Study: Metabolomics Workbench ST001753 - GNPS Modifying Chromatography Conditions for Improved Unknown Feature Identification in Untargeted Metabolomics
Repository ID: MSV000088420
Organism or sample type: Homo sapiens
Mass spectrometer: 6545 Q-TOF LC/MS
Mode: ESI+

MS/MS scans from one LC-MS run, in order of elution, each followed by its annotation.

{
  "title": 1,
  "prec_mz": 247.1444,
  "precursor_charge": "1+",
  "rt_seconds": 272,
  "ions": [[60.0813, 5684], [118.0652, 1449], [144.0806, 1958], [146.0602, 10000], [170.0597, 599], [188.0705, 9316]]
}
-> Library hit: Hypaphorine; C14H18N2O2; [M+H]+; C[N+](C)(C)C(Cc1c[nH]c2ccccc12)C(=O)[O-].
Assigned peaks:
m/z 188.0705 C11H10NO2+ loss of C3H9N
m/z 170.0597 C11H8NO+ loss of C3H11NO
m/z 146.0602 C9H8NO+
m/z 144.0806 C10H10N+
m/z 118.0652 C8H8N+ (piece *c1c[nH]c2ccccc12)
m/z 60.0813 C3H10N+ protonated trimethylamine

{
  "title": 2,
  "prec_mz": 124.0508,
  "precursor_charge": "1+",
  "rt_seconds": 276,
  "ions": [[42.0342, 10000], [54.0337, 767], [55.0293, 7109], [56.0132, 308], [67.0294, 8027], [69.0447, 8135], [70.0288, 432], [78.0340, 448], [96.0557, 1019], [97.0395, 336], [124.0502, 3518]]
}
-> Ion C5H6N3O+, likely [M+H]+ of C5H5N3O; structure open.
Assigned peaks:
m/z 124.0502 C5H6N3O+ precursor
m/z 96.0557 C4H6N3+ loss of CO
m/z 70.0288 C3H4NO+ loss of C2H2N2
m/z 69.0447 C3H5N2+ loss of C2HNO
m/z 67.0294 C3H3N2+ loss of C2H3NO
m/z 55.0293 C2H3N2+ loss of C3H3NO
m/z 54.0337 C3H4N+ loss of C2H2N2O
m/z 42.0342 C2H4N+ loss of C3H2N2O

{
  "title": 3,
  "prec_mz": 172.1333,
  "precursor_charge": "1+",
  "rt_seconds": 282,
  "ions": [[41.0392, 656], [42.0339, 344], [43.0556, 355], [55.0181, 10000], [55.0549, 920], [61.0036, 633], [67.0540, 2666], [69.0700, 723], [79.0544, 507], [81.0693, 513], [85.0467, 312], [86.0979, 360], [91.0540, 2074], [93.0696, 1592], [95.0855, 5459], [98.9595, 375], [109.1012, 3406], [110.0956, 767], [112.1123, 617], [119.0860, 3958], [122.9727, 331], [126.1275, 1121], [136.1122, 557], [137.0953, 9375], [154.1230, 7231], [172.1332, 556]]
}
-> [M+H]+ of gabapentin (C9H17NO2); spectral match. OC(=O)CC1(CN)CCCCC1.
Assigned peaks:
m/z 172.1332 C9H18NO2+ precursor
m/z 154.1230 C9H16NO+ loss of H2O
m/z 137.0953 C9H13O+ loss of H2O + NH3
m/z 136.1122 C9H14N+ loss of 2 H2O
m/z 126.1275 C8H16N+ loss of CH2O2
m/z 119.0860 C9H11+ loss of 2 H2O + NH3
m/z 112.1123 C7H14N+ (piece *C1(CN)CCCCC1)
m/z 110.0956 C7H12N+ loss of C2H6O2
m/z 109.1012 C8H13+ loss of CH5NO2
m/z 95.0855 C7H11+ loss of C2H7NO2
m/z 93.0696 C7H9+ loss of C2H9NO2
m/z 91.0540 C7H7+ loss of C2H11NO2
m/z 81.0693 C6H9+ loss of C3H9NO2
m/z 79.0544 C6H7+ loss of C3H11NO2
m/z 69.0700 C5H9+
m/z 67.0540 C5H7+
m/z 55.0549 C4H7+
m/z 55.0181 C3H3O+
m/z 41.0392 C3H5+

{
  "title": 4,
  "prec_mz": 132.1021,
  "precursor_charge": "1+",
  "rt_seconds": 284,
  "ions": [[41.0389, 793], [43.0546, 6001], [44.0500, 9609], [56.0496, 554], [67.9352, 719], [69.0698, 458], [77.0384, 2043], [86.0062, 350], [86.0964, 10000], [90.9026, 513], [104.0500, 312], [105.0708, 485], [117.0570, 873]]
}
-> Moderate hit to Leucine, CC(C)CC(N)C(=O)O; C6H13NO2 as [M+H]+. The formula is firmer than the structure.
Assigned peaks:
m/z 86.0964 C5H12N+ loss of CH2O2
m/z 69.0698 C5H9+ loss of CH5NO2
m/z 44.0500 C2H6N+ loss of C4H8O2
m/z 43.0546 C3H7+ loss of C3H7NO2
m/z 41.0389 C3H5+ loss of C3H9NO2

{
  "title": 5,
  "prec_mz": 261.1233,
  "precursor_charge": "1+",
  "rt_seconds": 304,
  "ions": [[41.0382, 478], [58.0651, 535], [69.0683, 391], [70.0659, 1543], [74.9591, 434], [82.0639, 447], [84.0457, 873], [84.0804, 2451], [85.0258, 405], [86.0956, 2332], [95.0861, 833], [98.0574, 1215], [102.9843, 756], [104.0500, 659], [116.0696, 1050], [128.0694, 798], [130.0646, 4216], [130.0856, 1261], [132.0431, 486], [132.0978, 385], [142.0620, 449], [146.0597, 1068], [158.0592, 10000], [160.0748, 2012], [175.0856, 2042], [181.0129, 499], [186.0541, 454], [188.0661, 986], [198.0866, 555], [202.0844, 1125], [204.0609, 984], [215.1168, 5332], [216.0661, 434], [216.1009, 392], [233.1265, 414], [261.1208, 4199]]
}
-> The ion is C14H17N2O3+.
Assigned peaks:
m/z 261.1208 C14H17N2O3+ precursor
m/z 216.0661 C12H10NO3+ loss of C2H7N
m/z 215.1168 C13H15N2O+ loss of CH2O2
m/z 186.0541 C11H8NO2+ loss of C3H9NO
m/z 175.0856 C10H11N2O+ loss of C4H6O2
m/z 160.0748 C10H10NO+
m/z 158.0592 C10H8NO+
m/z 146.0597 C9H8NO+
m/z 130.0856 C6H12NO2+
m/z 130.0646 C9H8N+
m/z 116.0696 C5H10NO2+
m/z 104.0500 C7H6N+
m/z 95.0861 C7H11+
m/z 86.0956 C5H12N+
m/z 84.0804 C5H10N+
m/z 70.0659 C4H8N+
m/z 58.0651 C3H8N+
m/z 41.0382 C3H5+

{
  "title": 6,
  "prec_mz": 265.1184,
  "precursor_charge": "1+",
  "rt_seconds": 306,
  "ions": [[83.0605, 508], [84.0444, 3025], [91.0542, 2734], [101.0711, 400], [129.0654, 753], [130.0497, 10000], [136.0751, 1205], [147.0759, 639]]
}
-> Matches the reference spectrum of Phenylacetylglutamine. Formula C13H16N2O4, ion [M+H]+, structure c1(CC(O)=NC(CCC(=N)O)C(=O)O)ccccc1.
Assigned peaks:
m/z 147.0759 C5H11N2O3+
m/z 136.0751 C8H10NO+ (piece *N=C(O)Cc1ccccc1)
m/z 130.0497 C5H8NO3+ (piece *C(CCC(=N)O)C(=O)O)
m/z 129.0654 C5H9N2O2+
m/z 101.0711 C4H9N2O+
m/z 91.0542 C7H7+ benzyl/tropylium
m/z 84.0444 C4H6NO+
m/z 83.0605 C4H7N2+

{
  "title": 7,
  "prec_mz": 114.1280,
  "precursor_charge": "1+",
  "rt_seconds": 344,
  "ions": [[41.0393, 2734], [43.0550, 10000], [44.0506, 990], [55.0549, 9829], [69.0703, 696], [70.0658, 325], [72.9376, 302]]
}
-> The ion is C7H16N+.
Assigned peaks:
m/z 69.0703 C5H9+ loss of C2H7N
m/z 55.0549 C4H7+ loss of C3H9N
m/z 43.0550 C3H7+ loss of C4H9N
m/z 41.0393 C3H5+ loss of C4H11N

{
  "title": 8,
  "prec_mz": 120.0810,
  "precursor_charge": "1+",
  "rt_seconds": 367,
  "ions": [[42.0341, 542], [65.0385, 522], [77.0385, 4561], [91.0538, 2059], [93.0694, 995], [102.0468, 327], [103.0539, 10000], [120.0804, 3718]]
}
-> The ion is C8H10N+.
Assigned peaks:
m/z 120.0804 C8H10N+ precursor
m/z 103.0539 C8H7+ loss of NH3
m/z 93.0694 C7H9+ loss of HCN
m/z 91.0538 C7H7+ loss of CH3N
m/z 77.0385 C6H5+ loss of C2H5N
m/z 65.0385 C5H5+ loss of C3H5N
m/z 42.0341 C2H4N+ loss of C6H6

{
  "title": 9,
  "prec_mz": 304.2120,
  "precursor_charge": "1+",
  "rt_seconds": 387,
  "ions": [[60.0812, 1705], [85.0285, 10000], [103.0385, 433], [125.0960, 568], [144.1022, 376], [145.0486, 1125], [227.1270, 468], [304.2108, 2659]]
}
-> Level 3: CAR 8:0;O | C15H29NO5 | [M+H]+.
Assigned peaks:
m/z 304.2108 C15H30NO5+ precursor
m/z 227.1270 C12H19O4+ loss of C3H11NO
m/z 145.0486 C6H9O4+
m/z 125.0960 C8H13O+
m/z 103.0385 C4H7O3+
m/z 85.0285 C4H5O2+
m/z 60.0812 C3H10N+

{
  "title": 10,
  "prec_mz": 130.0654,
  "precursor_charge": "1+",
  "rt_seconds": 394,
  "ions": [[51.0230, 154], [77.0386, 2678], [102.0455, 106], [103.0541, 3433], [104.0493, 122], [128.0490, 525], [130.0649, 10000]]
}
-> The ion is C9H8N+.
Assigned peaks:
m/z 130.0649 C9H8N+ precursor
m/z 103.0541 C8H7+ loss of HCN
m/z 77.0386 C6H5+ loss of C3H3N
m/z 51.0230 C4H3+ loss of C5H5N

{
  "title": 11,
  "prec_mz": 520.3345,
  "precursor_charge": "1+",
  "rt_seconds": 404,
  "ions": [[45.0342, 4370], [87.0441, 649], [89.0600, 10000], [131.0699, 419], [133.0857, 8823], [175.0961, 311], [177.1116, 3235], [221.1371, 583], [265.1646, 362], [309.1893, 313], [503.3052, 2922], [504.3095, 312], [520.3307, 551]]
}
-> Tentative: undecaethylene glycol (C22H46O12, [M+NH4]+), OCCOCCOCCOCCOCCOCCOCCOCCOCCOCCOCCO, or a close isomer.
Assigned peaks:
m/z 520.3307 C22H50NO12+ precursor
m/z 503.3052 C22H47O12+ loss of NH3
m/z 221.1371 C10H21O5+
m/z 177.1116 C8H17O4+
m/z 175.0961 C8H15O4+
m/z 133.0857 C6H13O3+
m/z 131.0699 C6H11O3+
m/z 89.0600 C4H9O2+
m/z 87.0441 C4H7O2+

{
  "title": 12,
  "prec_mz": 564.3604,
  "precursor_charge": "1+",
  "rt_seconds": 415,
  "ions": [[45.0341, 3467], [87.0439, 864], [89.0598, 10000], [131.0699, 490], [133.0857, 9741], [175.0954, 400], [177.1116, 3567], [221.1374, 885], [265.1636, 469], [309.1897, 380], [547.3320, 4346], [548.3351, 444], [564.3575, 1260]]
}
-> [M+NH4]+ of dodecaethylene glycol (C24H50O13); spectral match. OCCOCCOCCOCCOCCOCCOCCOCCOCCOCCOCCOCCO.
Assigned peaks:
m/z 564.3575 C24H54NO13+ precursor
m/z 547.3320 C24H51O13+ loss of NH3
m/z 309.1897 C14H29O7+ (piece *CCOCCOCCOCCOCCOCCOCCO)
m/z 265.1636 C12H25O6+ (piece *CCOCCOCCOCCOCCOCCO)
m/z 221.1374 C10H21O5+ (piece *CCOCCOCCOCCOCCO)
m/z 177.1116 C8H17O4+ (piece *CCOCCOCCOCCO)
m/z 175.0954 C8H15O4+
m/z 133.0857 C6H13O3+ (piece *CCOCCOCCO)
m/z 131.0699 C6H11O3+
m/z 89.0598 C4H9O2+ (piece *CCOCCO)
m/z 87.0439 C4H7O2+

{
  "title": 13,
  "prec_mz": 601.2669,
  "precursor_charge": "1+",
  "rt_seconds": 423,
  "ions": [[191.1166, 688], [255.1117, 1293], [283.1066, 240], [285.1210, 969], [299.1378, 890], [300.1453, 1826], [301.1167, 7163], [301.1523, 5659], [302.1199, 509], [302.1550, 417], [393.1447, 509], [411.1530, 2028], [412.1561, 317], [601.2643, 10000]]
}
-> Ion C33H37N4O7+, likely [M+H]+ of C33H36N4O7; structure open.
Assigned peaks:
m/z 601.2643 C33H37N4O7+ precursor
m/z 411.1530 C22H23N2O6+
m/z 393.1447 C22H21N2O5+
m/z 301.1167 C16H17N2O4+
m/z 300.1453 C14H22NO6+
m/z 299.1378 C17H19N2O3+
m/z 285.1210 C13H19NO6+•
m/z 255.1117 C15H15N2O2+
m/z 191.1166 C11H15N2O+

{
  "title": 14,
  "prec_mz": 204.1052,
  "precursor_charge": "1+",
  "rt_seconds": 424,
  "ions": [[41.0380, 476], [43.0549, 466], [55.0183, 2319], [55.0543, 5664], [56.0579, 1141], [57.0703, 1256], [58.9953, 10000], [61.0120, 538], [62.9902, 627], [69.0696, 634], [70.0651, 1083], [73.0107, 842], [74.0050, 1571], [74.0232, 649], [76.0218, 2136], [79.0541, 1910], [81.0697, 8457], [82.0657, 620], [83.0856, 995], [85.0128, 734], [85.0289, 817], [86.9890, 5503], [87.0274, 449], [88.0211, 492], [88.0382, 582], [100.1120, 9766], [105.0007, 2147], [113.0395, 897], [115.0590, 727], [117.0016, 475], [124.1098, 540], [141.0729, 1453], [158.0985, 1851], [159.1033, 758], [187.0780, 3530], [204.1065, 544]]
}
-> Ion C9H18NO2S+, likely [M+H]+ of C9H17NO2S; structure open.
Assigned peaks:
m/z 204.1065 C9H18NO2S+ precursor
m/z 187.0780 C9H15O2S+ loss of NH3
m/z 141.0729 C8H13S+ loss of CH5NO2
m/z 105.0007 C3H5O2S+ loss of C6H13N
m/z 100.1120 C6H14N+
m/z 88.0382 C3H6NO2+
m/z 88.0211 C3H6NS+
m/z 86.9890 C3H3OS+
m/z 85.0289 C4H5O2+
m/z 83.0856 C6H11+
m/z 82.0657 C5H8N+
m/z 81.0697 C6H9+
m/z 79.0541 C6H7+
m/z 76.0218 C2H6NS+
m/z 74.0232 C2H4NO2+
m/z 74.0050 C2H4NS+
m/z 73.0107 C3H5S+
m/z 70.0651 C4H8N+
m/z 69.0696 C5H9+
m/z 62.9902 CH3OS+
m/z 58.9953 C2H3S+
m/z 57.0703 C4H9+
m/z 55.0543 C4H7+
m/z 55.0183 C3H3O+
m/z 43.0549 C3H7+
m/z 41.0380 C3H5+
Chance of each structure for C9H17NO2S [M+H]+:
2-pentyl-1,3-thiazolidine-4-carboxylic acid, CCCCCC1NC(C(=O)O)CS1: 27%
2-pentan-2-yl-1,3-thiazolidine-4-carboxylic acid, CCCC(C)C1NC(C(=O)O)CS1: 12%
CC(C)CCC1NC(C(=O)O)CS1 (in silico): 4%
CCC(C)CC1NC(C(=O)O)CS1 (in silico): 3%
other: 54%

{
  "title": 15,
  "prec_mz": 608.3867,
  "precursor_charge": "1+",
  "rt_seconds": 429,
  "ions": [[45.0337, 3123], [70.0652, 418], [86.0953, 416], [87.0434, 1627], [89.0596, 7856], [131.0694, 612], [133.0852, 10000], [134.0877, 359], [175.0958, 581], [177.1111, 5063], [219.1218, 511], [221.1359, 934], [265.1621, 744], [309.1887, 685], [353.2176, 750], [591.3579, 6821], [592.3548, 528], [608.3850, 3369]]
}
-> [M+NH4]+ of C26H54O14. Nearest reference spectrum HO-PEG13-OH, OCCOCCOCCOCCOCCOCCOCCOCCOCCOCCOCCOCCOCCO; the fit is partial, so an isomer is as likely.
Assigned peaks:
m/z 608.3850 C26H58NO14+ precursor
m/z 592.3548 C25H54NO14+ loss of CH4
m/z 219.1218 C10H19O5+
m/z 177.1111 C8H17O4+
m/z 133.0852 C6H13O3+
m/z 89.0596 C4H9O2+
m/z 87.0434 C4H7O2+

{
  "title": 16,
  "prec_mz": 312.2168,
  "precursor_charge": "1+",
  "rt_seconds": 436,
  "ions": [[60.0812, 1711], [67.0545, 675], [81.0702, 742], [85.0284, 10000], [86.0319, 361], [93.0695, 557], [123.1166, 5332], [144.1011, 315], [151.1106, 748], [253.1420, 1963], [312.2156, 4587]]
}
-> [M+H]+ of CAR 10:2, C17H29NO4 (rule-based lipid annotation).
Assigned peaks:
m/z 312.2156 C17H30NO4+ precursor
m/z 253.1420 C14H21O4+ loss of C3H9N
m/z 151.1106 C10H15O+
m/z 123.1166 C9H15+
m/z 93.0695 C7H9+
m/z 85.0284 C4H5O2+
m/z 81.0702 C6H9+
m/z 67.0545 C5H7+
m/z 60.0812 C3H10N+

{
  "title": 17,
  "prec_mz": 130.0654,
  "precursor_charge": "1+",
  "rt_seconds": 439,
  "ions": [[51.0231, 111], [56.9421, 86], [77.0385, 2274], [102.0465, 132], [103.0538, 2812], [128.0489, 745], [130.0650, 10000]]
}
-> The ion is C9H8N+. May be an in-source fragment.
Assigned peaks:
m/z 130.0650 C9H8N+ precursor
m/z 103.0538 C8H7+ loss of HCN
m/z 77.0385 C6H5+ loss of C3H3N

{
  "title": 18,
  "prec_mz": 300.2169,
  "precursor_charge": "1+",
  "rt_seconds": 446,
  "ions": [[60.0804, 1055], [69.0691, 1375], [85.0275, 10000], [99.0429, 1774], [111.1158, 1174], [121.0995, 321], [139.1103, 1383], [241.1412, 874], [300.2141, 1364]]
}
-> Lipid: CAR 9:1 (C16H29NO4, [M+H]+).
Assigned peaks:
m/z 300.2141 C16H30NO4+ precursor
m/z 111.1158 C8H15+
m/z 85.0275 C4H5O2+
m/z 69.0691 C5H9+
m/z 60.0804 C3H10N+
